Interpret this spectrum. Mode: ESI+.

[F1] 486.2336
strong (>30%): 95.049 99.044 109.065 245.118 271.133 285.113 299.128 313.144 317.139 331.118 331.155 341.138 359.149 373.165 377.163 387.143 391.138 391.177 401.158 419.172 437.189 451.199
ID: Likely formula C23H32O10 ([M+NH4]+, ion C23H36NO10+). Confidence 0.92. Elutes at 7.5 min.
Fragment ions: 419.172: C22H27O8+ (loss of CH9NO2); 391.177: C21H27O7+ (loss of C2H9NO3); 387.143: C21H23O7+ (loss of C2H13NO3); 373.165: C21H25O6+; 359.149: C20H23O6+; 341.138: C20H21O5+; 245.118: C15H17O3+; 109.065: C7H9O+; 99.044: C5H7O2+; 95.049: C6H7O+

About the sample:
Source given for the study: environmental samples
Acquired on: Q Exactive
Study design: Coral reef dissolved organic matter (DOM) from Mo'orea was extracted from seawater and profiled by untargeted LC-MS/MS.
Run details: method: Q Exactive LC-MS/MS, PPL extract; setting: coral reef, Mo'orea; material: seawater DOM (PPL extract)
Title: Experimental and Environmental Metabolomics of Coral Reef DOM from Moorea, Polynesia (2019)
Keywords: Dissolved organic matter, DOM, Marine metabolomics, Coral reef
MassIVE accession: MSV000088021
